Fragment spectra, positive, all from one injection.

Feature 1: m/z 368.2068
81.070 6 C6H9+
95.085 7 C7H11+
101.060 100 C5H9O2+
107.085 8 C8H11+
109.101 8 C8H13+
119.086 8 C9H11+
133.101 7 C10H13+
145.101 7 C11H13+
159.117 6 C12H15+
171.117 6 C13H15+
185.132 8 C14H17+
213.128 7
217.123 8 C14H17O2+
231.138 7 C15H19O2+
245.116 6
245.154 10 C16H21O2+
255.139 9 C17H19O2+
259.134 6 C16H19O3+
259.170 10 C17H23O2+
269.154 7 C18H21O2+ loss of CH9NO4
273.113 7 C16H17O4+ loss of C3H13NO2
273.149 13 C17H21O3+ loss of C2H9NO3
287.164 19 C18H23O3+ loss of CH7NO3
291.123 8 C16H19O5+ loss of C3H11NO
291.160 9 C17H23O4+ loss of C2H7NO2
301.143 8 C18H21O4+ loss of CH9NO2
305.138 11 C17H21O5+ loss of C2H9NO
305.175 27 C18H25O4+ loss of CH5NO2
315.159 16 C19H23O4+ loss of 2 H2O + NH3
319.118 7
319.155 15 C18H23O5+ loss of CH7NO
333.133 13
333.170 41 C19H25O5+ loss of H2O + NH3
333.206 6
351.143 14
351.181 36 C19H27O6+ loss of NH3
Ion C19H30NO6+, likely [M+NH4]+ of C19H26O6; structure open. Elutes at 7.2 min.

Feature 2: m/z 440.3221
97.065 21 C6H9O+
115.076 100 C6H11O2+
117.091 26 C6H13O2+
173.118 4 C9H17O3+
175.133 9 C9H19O3+
231.159 4
233.175 3
405.194 4
Ion C21H46NO8+, likely [M+NH4]+ of C21H42O8; structure open. Class: Organooxygen compounds. Elutes at 7.2 min.
Candidates for C21H42O8 [M+NH4]+, with the chance of each: CC(O)COC(C)COC(C)COC(C)COC(C)COC(C)COCC1CO1 (in silico) 0.13; none of these 0.87

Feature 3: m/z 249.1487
79.055 11 C6H7+
81.034 15 C5H5O+
81.070 14 C6H9+
91.054 7 C7H7+
93.070 7 C7H9+
95.086 6 C7H11+
105.070 8 C8H9+
107.086 21 C8H11+
109.029 7 C6H5O2+
109.065 12 C7H9O+
111.044 12 C6H7O2+
119.086 13 C9H11+
125.060 14 C7H9O2+
125.096 6 C8H13O+
133.101 8 C10H13+
135.081 11 C9H11O+
137.060 100 C8H9O2+
143.086 8 C11H11+
145.101 9 C11H13+
147.081 9 C10H11O+
147.117 7 C11H15+
149.096 8 C10H13O+
157.102 8 C12H13+ loss of C3H8O3
161.096 11 C11H13O+ loss of C4H8O2
171.117 7 C13H15+ loss of C2H6O3
175.076 7 C11H11O2+ loss of C4H10O
175.112 7 C12H15O+ loss of C3H6O2
175.148 8 C13H19+ loss of C2H2O3
185.133 12 C14H17+ loss of CH2O2 + H2O
189.091 14 C12H13O2+ loss of C3H8O
189.128 15 C13H17O+ loss of C2H4O2
203.143 18 C14H19O+ loss of CH2O2
213.127 13 C15H17O+ loss of 2 H2O
231.103 9
231.138 26 C15H19O2+ loss of H2O
249.148 41 precursor
Ion formula C15H21O3+; adduct and structure open. Elutes at 7.3 min.

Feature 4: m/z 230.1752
79.054 3
81.070 5 C6H9+
93.070 6 C7H9+
95.086 4 C7H11+
97.065 7 C6H9O+
107.086 8 C8H11+
121.101 3
135.117 37 C10H15+ loss of C2H9NO3
145.101 4
152.143 19 C10H18N+ loss of C2H6O3
153.127 23 C10H17O+ loss of C2H7NO2
163.112 7 C11H15O+ loss of CH9NO2
170.154 7 C10H20NO+ loss of C2H4O2
180.138 15 C11H18NO+ loss of CH6O2
198.149 100 C11H20NO2+ loss of CH4O
Ion formula C12H24NO3+; adduct and structure open. Class: Fatty Acyls. Elutes at 7.3 min.

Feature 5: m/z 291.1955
81.070 13 C6H9+
93.070 11 C7H9+
95.086 18 C7H11+
97.065 10 C6H9O+
107.086 20 C8H11+
109.065 12 C7H9O+
109.102 13 C8H13+
111.081 14 C7H11O+
119.086 19 C9H11+
121.102 11 C9H13+
131.085 11 C10H11+
135.081 11 C9H11O+
145.102 12 C11H13+
147.081 11 C10H11O+
157.102 13 C12H13+
161.096 12 C11H13O+
171.117 12 C13H15+
173.097 10 C12H13O+
189.127 11 C13H17O+
203.143 10 C14H19O+ loss of C4H8O2
213.128 13 C15H17O+ loss of C3H10O2
215.144 13 C15H19O+ loss of C3H8O2
217.122 16 C14H17O2+ loss of C4H10O
226.180 22
227.184 29
228.187 100 C17H24+•
231.101 15
231.138 15 C15H19O2+ loss of C3H8O
233.154 17 C15H21O2+ loss of C3H6O
245.154 11 C16H21O2+ loss of C2H6O
259.094 11
259.132 10
273.113 13
273.149 24
273.185 34 C18H25O2+ loss of H2O
291.195 36 precursor
Ion formula C18H27O3+; adduct and structure open. Elutes at 7.2 min.

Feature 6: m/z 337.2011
97.029 33 C5H5O2+
129.055 5 C6H9O3+
151.076 32 C9H11O2+
161.096 3
175.112 6 C12H15O+
179.071 3
189.128 11 C13H17O+
191.143 4 C13H19O+
207.138 16 C13H19O2+
217.123 4
235.133 100 C14H19O3+
305.175 10 C18H25O4+ loss of CH4O
319.191 3
337.201 92 precursor
Ion formula C19H29O5+; adduct and structure open. Elutes at 7.3 min.

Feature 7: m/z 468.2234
83.049 15 C5H7O+
95.049 16 C6H7O+
101.060 16 C5H9O2+
107.086 15 C8H11+
111.044 32 C6H7O2+
129.055 16 C6H9O3+
131.086 17 C10H11+
133.065 26 C9H9O+
135.080 19 C9H11O+
147.081 32 C10H11O+
149.096 18 C10H13O+
159.080 19 C11H11O+
161.060 16 C10H9O2+
163.076 29 C10H11O2+
175.075 19 C11H11O2+
177.091 29 C11H13O2+
191.071 20 C11H11O3+
195.102 23 C11H15O3+
203.070 79 C12H11O3+
205.087 16 C12H13O3+
207.066 44 C11H11O4+
209.117 16 C12H17O3+
257.080 17 C15H13O4+
273.112 43 C16H17O4+
319.133 21 C21H19O3+
337.144 53 C21H21O4+
347.127 25
355.154 38 C21H23O5+
365.139 50 C22H21O5+
373.164 16
383.149 99 C22H23O6+ loss of CH11NO3
397.161 18
401.160 100 C22H25O7+ loss of CH9NO2
415.171 40
419.170 82 C22H27O8+ loss of CH7NO
433.181 42
Ion C23H34NO9+, likely [M+NH4]+ of C23H30O9; structure open. Elutes at 7.2 min.

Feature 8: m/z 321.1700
81.070 15 C6H9+
91.054 15 C7H7+
95.086 19 C7H11+
99.044 17 C5H7O2+
107.086 29 C8H11+
109.065 17 C7H9O+
119.086 17 C9H11+
121.101 13 C9H13+
125.096 14 C8H13O+
131.086 17 C10H11+
135.081 13 C9H11O+
143.086 14 C11H11+
145.101 27 C11H13+
149.096 15 C10H13O+
151.076 15 C9H11O2+
157.102 15 C12H13+
159.118 15 C12H15+
163.075 21 C10H11O2+
171.117 16 C13H15+
173.096 16 C12H13O+
177.092 14 C11H13O2+
185.081 16 C9H13O4+
199.112 14 C14H15O+
201.128 16 C14H17O+
205.086 14 C12H13O3+
211.148 17 C16H19+
215.107 15 C14H15O2+
229.159 19 C16H21O+ loss of C2H4O4
243.102 16 C15H15O3+ loss of C3H10O2
243.138 25 C16H19O2+ loss of C2H6O3
257.154 23 C17H21O2+ loss of CH2O2 + H2O
261.149 51 C16H21O3+ loss of C2H4O2
275.165 20 C17H23O3+ loss of CH2O2
285.150 24
303.159 53 C18H23O4+ loss of H2O
321.170 100 precursor
Ion formula C18H25O5+; adduct and structure open. Elutes at 7.2 min.

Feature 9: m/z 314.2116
81.070 4 C6H9+
93.070 4 C7H9+
95.049 10 C6H7O+
105.070 5 C8H9+
107.086 3
108.081 7 C7H10N+
109.101 4 C8H13+
111.081 3
119.086 7 C9H11+
122.097 5 C8H12N+
131.086 4 C10H11+
133.101 5 C10H13+
134.097 6 C9H12N+
143.086 3
145.101 7 C11H13+
147.104 5
147.117 3
148.112 69 C10H14N+
150.092 11 C9H12NO+
150.128 4 C10H16N+
157.101 6 C12H13+
159.117 4 C12H15+
160.112 5 C11H14N+
162.128 5 C11H16N+
174.128 4
175.112 16 C12H15O+
176.144 14 C12H18N+
188.107 4 C12H14NO+
188.143 8 C13H18N+
200.143 7 C14H18N+
202.123 5 C13H16NO+
216.175 10 C15H22N+ loss of C5H6O2
230.155 3
240.175 13 C17H22N+ loss of C3H6O2
258.186 98 C17H24NO+ loss of C3H4O
314.212 100 precursor
Ion formula C20H28NO2+; adduct and structure open. Elutes at 7.3 min.

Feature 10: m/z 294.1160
84.081 3
102.055 7 C4H8NO2+
111.117 8 C8H15+
112.120 6
114.091 29 C6H12NO+
117.070 4
139.021 7 C7H7OS+
140.025 5
142.086 100 C7H12NO2+
146.073 13 C10H10O+•
157.050 3
161.096 3
165.074 34 C10H13S+
170.081 36 C8H12NO3+
171.138 11
179.107 5 C11H15O2+
193.069 6 C11H13OS+
195.084 5 C11H15OS+ loss of C4H5NO2
196.087 6
203.106 3
221.117 4 C13H17O3+ loss of C2H3NS
231.138 5 C15H19O2+ loss of HNOS
259.132 3
277.144 10
294.116 62 precursor
Ion C15H20NO3S+, likely [M+H]+ of C15H19NO3S; structure open. Elutes at 7.1 min.

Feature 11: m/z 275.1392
122.060 4
138.055 45 C7H8NO2+
138.091 25 C8H12NO+
164.071 8 C9H10NO2+
188.107 4
190.086 3
202.086 9 C12H12NO2+ loss of C3H7NO
202.123 7 C13H16NO+ loss of C2H3NO2
212.108 3
215.143 19
229.134 30 C14H17N2O+ loss of CH2O2
230.118 19 C14H16NO2+ loss of CH3NO
247.181 7
257.128 6 C15H17N2O2+ loss of H2O
258.113 100 C15H16NO3+ loss of NH3
275.140 31 precursor
Ion C15H19N2O3+, likely [M+H]+ of C15H18N2O3; structure open. Elutes at 7.2 min.

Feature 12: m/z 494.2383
95.049 3
101.024 5 C4H5O3+
107.049 4 C7H7O+
133.065 6 C9H9O+
135.081 71 C9H11O+
173.096 32 C12H13O+
175.060 15 C7H11O5+
191.107 6 C12H15O2+
209.117 100 C12H17O3+
309.134 19 C16H21O6+
459.197 8
Ion C25H36NO9+, likely [M+NH4]+ of C25H32O9; structure open. Class: Benzene and substituted derivatives. Elutes at 7.2 min.

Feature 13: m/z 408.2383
83.049 20 C5H7O+
91.054 23 C7H7+
93.070 21 C7H9+
107.086 22 C8H11+
109.065 26 C7H9O+
119.086 22 C9H11+
131.086 27 C10H11+
135.080 20 C9H11O+
145.101 20 C11H13+
147.081 23 C10H11O+
157.101 25 C12H13+
171.116 19 C13H15+
173.132 21 C13H17+
183.117 22 C14H15+
211.148 42 C16H19+
255.175 25 C18H23O+
273.185 54 C18H25O2+
281.154 20 C19H21O2+
285.149 23
299.164 20 C19H23O3+
313.144 28 C19H21O4+ loss of C3H13NO2
327.159 31 C20H23O4+ loss of C2H11NO2
327.196 21 C21H27O3+ loss of CH7NO3
331.155 20 C19H23O5+ loss of C3H11NO
341.139 22
345.169 51 C20H25O5+ loss of C2H9NO
345.207 28 C21H29O4+ loss of CH5NO2
347.222 100 C21H31O4+ loss of CH3NO2
355.156 29
355.188 26
359.149 26
373.161 62
373.206 53
391.171 76
391.213 36
408.239 27 precursor
Ion C22H34NO6+, likely [M+NH4]+ of C22H30O6; structure open. Elutes at 7.3 min.

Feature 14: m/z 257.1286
122.060 2
131.086 4 C10H11+
159.081 6 C11H11O+ loss of C4H6N2O
169.088 2
183.092 2
184.076 3
184.112 9 C13H14N+ loss of C2H3NO2
186.114 3
187.087 3 C11H11N2O+ loss of C4H6O
197.083 7 C13H11NO+•
200.094 12 C12H12N2O+•
201.103 4 C12H13N2O+ loss of C3H4O
201.139 9 C13H17N2+ loss of C2O2
211.088 3 C13H11N2O+ loss of C2H6O
212.107 21 C14H14NO+ loss of CH3NO
213.066 7 C12H9N2O2+ loss of C3H8
213.101 3
214.107 7
224.094 3
227.082 6 C13H11N2O2+ loss of C2H6
228.089 42 C13H12N2O2+•
229.098 38 C13H13N2O2+ loss of C2H4
229.134 65 C14H17N2O+ loss of CO
239.119 6 C15H15N2O+ loss of H2O
240.102 7 C15H14NO2+ loss of NH3
241.097 10 C14H13N2O2+ loss of CH4
242.105 59 C14H14N2O2+•
257.129 100 precursor
Ion formula C15H17N2O2+; adduct and structure open. Elutes at 7.1 min.

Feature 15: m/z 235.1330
81.070 3
91.054 3
95.086 3
105.070 5 C8H9+
107.086 3
109.029 6 C6H5O2+
109.065 6 C7H9O+
119.085 5 C9H11+
123.080 11 C8H11O+
133.065 3
133.101 5 C10H13+
135.081 3
147.081 3
147.117 9 C11H15+ loss of C3H4O3
151.076 94 C9H11O2+ loss of C5H8O
157.102 4
161.060 5 C10H9O2+ loss of C4H10O
161.096 4 C11H13O+ loss of C3H6O2
175.076 7 C11H11O2+ loss of C3H8O
175.112 14 C12H15O+ loss of C2H4O2
177.091 15 C11H13O2+ loss of C3H6O
179.070 3
189.127 6 C13H17O+ loss of CH2O2
193.123 12 C12H17O2+ loss of C2H2O
203.106 3
207.137 3
217.123 8 C14H17O2+ loss of H2O
235.133 100 precursor
Ion formula C14H19O3+; adduct and structure open. Elutes at 7.1 min.

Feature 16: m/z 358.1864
81.070 7 C6H9+
83.049 7 C5H7O+
93.070 8 C7H9+
95.086 9 C7H11+
99.081 8 C6H11O+
107.086 100 C8H11+
109.065 8 C7H9O+
123.081 7 C8H11O+
125.096 94 C8H13O+
133.101 8 C10H13+
137.096 8 C9H13O+
143.034 38 C6H7O4+
147.081 9 C10H11O+
157.050 22 C7H9O4+
161.096 14 C11H13O+
163.075 11 C10H11O2+
165.091 16 C10H13O2+
179.107 22 C11H15O2+
181.086 7 C10H13O3+
189.091 24 C12H13O2+
203.107 12
207.102 32 C12H15O3+
213.092 10 C14H13O2+
221.118 26 C13H17O3+
231.102 31 C14H15O3+
239.128 60 C13H19O4+
245.117 9 C15H17O3+
249.113 18 C14H17O4+
263.129 13 C15H19O4+ loss of C2H9NO3
281.139 90 C15H21O5+ loss of C2H7NO2
295.154 7 C16H23O5+ loss of CH5NO2
305.175 8
309.134 10 C16H21O6+ loss of CH7NO
323.149 15 C17H23O6+ loss of H2O + NH3
323.186 7
341.162 11
Ion C17H28NO7+, likely [M+NH4]+ of C17H24O7; structure open. Elutes at 7.2 min.

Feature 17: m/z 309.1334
107.086 16 C8H11+
119.085 15 C9H11+
151.075 24 C9H11O2+
161.096 18 C11H13O+
171.080 22 C12H11O+
175.076 39 C11H11O2+
177.091 15 C11H13O2+
179.070 14 C10H11O3+
189.091 29 C12H13O2+
193.086 15 C11H13O3+
195.066 15 C10H11O4+
195.102 45 C11H15O3+
197.081 54 C10H13O4+
199.075 48 C13H11O2+
203.107 31 C13H15O2+
207.138 16 C13H19O2+
213.092 18
217.086 54 C13H13O3+ loss of C3H8O3
217.122 22 C14H17O2+ loss of C2H4O4
227.070 23 C14H11O3+ loss of C2H10O3
231.102 100 C14H15O3+ loss of C2H6O3
231.136 19
235.133 16 C14H19O3+ loss of C2H2O3
241.086 15 C15H13O3+ loss of CH8O3
245.117 16 C15H17O3+ loss of CH2O2 + H2O
247.096 24 C14H15O4+ loss of C2H6O2
249.111 24
259.096 47 C15H15O4+ loss of CH6O2
263.128 52 C15H19O4+ loss of CH2O2
273.112 22 C16H17O4+ loss of 2 H2O
277.107 23 C15H17O5+ loss of CH4O
277.143 15
291.123 67 C16H19O5+ loss of H2O
291.159 17
291.195 14
309.133 29 precursor
Ion formula C16H21O6+; adduct and structure open. Class: Prenol lipids. Elutes at 7.3 min.

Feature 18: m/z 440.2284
97.065 23 C6H9O+
115.076 100 C6H11O2+
117.091 13 C6H13O2+
173.118 4 C9H17O3+
175.133 5 C9H19O3+
405.193 5
Ion C22H34NO8+, likely [M+NH4]+ of C22H30O8; structure open. Elutes at 7.2 min.

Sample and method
Source given for the study: Ocean Environmental Samples
Acquired on: Q Exactive
Method: Q Exactive
Data set: 220420 EcoHABMBARI0421 EnvMetabOrbi
Repository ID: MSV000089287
